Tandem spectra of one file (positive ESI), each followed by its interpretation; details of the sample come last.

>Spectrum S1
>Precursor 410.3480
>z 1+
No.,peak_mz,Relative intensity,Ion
1,57.0340,47,C3H5O+
2,57.0704,14,C4H9+
3,69.0702,11,C5H9+
4,71.0859,13,C5H11+
5,75.0443,100,C3H7O2+
6,81.0701,16,C6H9+
7,83.0857,13,C6H11+
8,95.0857,25,C7H11+
9,97.0650,15,C6H9O+
10,97.1012,17,C7H13+
11,107.0857,13,C8H11+
12,109.1015,19,C8H13+
13,110.0812,9,
14,111.1170,8,C8H15+
15,119.0859,14,C9H11+
16,121.1016,8,C9H13+
17,123.1172,7,C9H15+
18,133.1015,11,C10H13+
19,135.1174,12,C10H15+
20,145.1012,6,C11H13+
21,147.1171,7,C11H15+
22,149.0965,20,C10H13O+
23,149.1326,7,C11H17+
24,159.1171,6,C12H15+
25,175.1120,6,C12H15O+
26,175.1483,7,C13H19+
27,177.1641,8,C13H21+
28,187.1483,8,C14H19+
29,189.1278,36,C13H17O+
30,189.1645,11,C14H21+
31,201.1645,14,C15H21+
32,203.1796,11,C15H23+
33,215.1798,13,C16H23+
34,301.2740,27,C18H37O3+
35,342.2085,6,
36,410.3498,12,C21H48NO6+ precursor
Annotation: Likely formula C21H44O6 ([M+NH4]+, ion C21H48NO6+). Estimated probability 0.90. Eluted at 5.4 min.

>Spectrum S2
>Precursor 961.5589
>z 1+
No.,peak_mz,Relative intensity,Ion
1,70.0655,79,C4H8N+
2,72.0812,8,C4H10N+
3,86.0966,34,C5H12N+
4,120.0812,27,C8H10N+
5,161.7952,5,
6,169.1339,6,C9H17N2O+
7,183.1498,93,C10H19N2O+
8,184.1532,9,
9,202.8849,6,
10,211.1445,100,
11,212.1483,7,
12,217.1366,31,C10H21N2OS+
13,219.1495,5,C13H19N2O+
14,228.1704,7,C11H22N3O2+
15,233.1650,27,C14H21N2O+
16,245.1314,33,
17,246.1343,7,
18,261.1598,19,C15H21N2O2+
19,283.7877,5,
20,336.6944,5,
21,344.1990,8,
22,358.2127,48,
23,359.2154,16,
24,405.2882,5,
25,412.2569,6,C19H34N5O5+
26,426.3594,6,
27,432.4251,5,
28,507.9872,6,
29,508.2811,5,
30,792.4139,7,C41H58N7O7S+
31,889.7607,8,
Annotation: Likely formula C51H76N8O8S ([M+H]+, ion C51H77N8O8S+). Estimated probability 0.91. Eluted at 5.8 min.

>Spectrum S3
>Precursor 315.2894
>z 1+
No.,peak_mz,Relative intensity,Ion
1,55.0548,10,C4H7+
2,57.0340,64,C3H5O+
3,57.0704,14,C4H9+
4,62.0605,4,
5,67.0546,10,C5H7+
6,69.0702,23,C5H9+
7,71.0858,12,C5H11+
8,75.0443,100,C3H7O2+
9,79.0544,4,C6H7+
10,81.0701,17,C6H9+
11,83.0857,22,C6H11+
12,85.1014,9,C6H13+
13,93.0701,6,C7H9+
14,95.0857,25,C7H11+
15,97.0650,5,C6H9O+
16,97.1013,24,C7H13+
17,107.0857,7,C8H11+
18,109.1014,17,C8H13+
19,111.1171,6,C8H15+
20,121.1015,7,C9H13+
21,123.1170,8,C9H15+
22,133.1014,4,C10H13+
23,135.1172,7,C10H15+
24,147.1172,6,C11H15+
25,149.0601,5,
26,149.1326,5,C11H17+
27,261.2213,8,
28,262.2250,5,
29,279.2320,32,
30,280.2353,17,
31,297.2430,6,
Annotation: Likely formula C19H38O3 ([M+H]+, ion C19H39O3+). Estimated probability 0.91. Eluted at 5.8 min.

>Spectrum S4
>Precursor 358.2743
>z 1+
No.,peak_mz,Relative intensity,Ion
1,67.0546,23,C5H7+
2,69.0702,13,C5H9+
3,79.0545,15,C6H7+
4,81.0701,87,C6H9+
5,83.0856,21,C6H11+
6,93.0699,30,C7H9+
7,95.0856,95,C7H11+
8,97.1012,11,C7H13+
9,105.0337,32,C7H5O+
10,105.0701,13,C8H9+
11,107.0492,26,C7H7O+
12,107.0857,48,C8H11+
13,109.1014,69,C8H13+
14,121.1015,60,C9H13+
15,123.1171,29,C9H15+
16,133.1016,23,C10H13+
17,135.1172,100,C10H15+
18,137.1328,12,C10H17+
19,147.0807,15,C10H11O+
20,147.1171,19,C11H15+
21,149.1328,78,C11H17+
22,151.1117,16,C10H15O+
23,153.0914,13,C9H13O2+
24,161.1326,11,C12H17+
25,163.0755,49,C10H11O2+
26,163.1481,46,C12H19+
27,175.1483,15,C13H19+
28,177.1279,11,C12H17O+
29,177.1640,17,C13H21+
30,181.1227,15,C11H17O2+
31,189.1643,13,C14H21+
32,195.1385,29,C12H19O2+
33,249.1851,14,C16H25O2+
34,323.2731,12,
35,341.2839,12,
36,358.2738,21,C23H36NO2+ precursor
Annotation: Composition C23H36NO2+; not identified further. Estimated probability 0.96. Eluted at 5.7 min.

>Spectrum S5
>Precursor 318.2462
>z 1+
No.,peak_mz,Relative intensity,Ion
1,55.0548,7,C4H7+
2,57.0340,11,C3H5O+
3,57.0704,13,C4H9+
4,60.0449,10,C2H6NO+
5,61.0111,6,C2H5S+
6,67.0547,4,C5H7+
7,69.0703,4,C5H9+
8,70.0655,56,C4H8N+
9,71.0495,18,C4H7O+
10,71.0859,8,C5H11+
11,75.0443,19,C3H7O2+
12,81.0702,6,C6H9+
13,83.0857,6,C6H11+
14,85.1014,7,C6H13+
15,90.0373,32,C3H8NS+
16,95.0857,10,C7H11+
17,97.0650,4,C6H9O+
18,97.1013,5,C7H13+
19,101.0421,50,C5H9S+
20,106.0864,4,C4H12NO2+
21,109.1014,4,C8H13+
22,118.0687,73,C5H12NS+
23,119.0528,17,C5H11OS+
24,136.0795,100,C5H14NOS+
25,137.0829,5,
26,270.2430,63,C16H32NO2+ (loss of CH4S)
27,271.2465,13,
28,300.2357,60,C17H34NOS+ (loss of H2O)
29,301.2389,16,
30,318.2460,11,C17H36NO2S+ precursor
Annotation: Likely formula C17H35NO2S ([M+H]+, ion C17H36NO2S+). Estimated probability 0.99. Eluted at 5.4 min.
Candidates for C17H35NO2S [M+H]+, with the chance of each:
- N-(1-hydroxy-4-methylsulfanylbutan-2-yl)dodecanamide, CCCCCCCCCCCC(=O)NC(CO)CCSC (23%)
- other (77%)
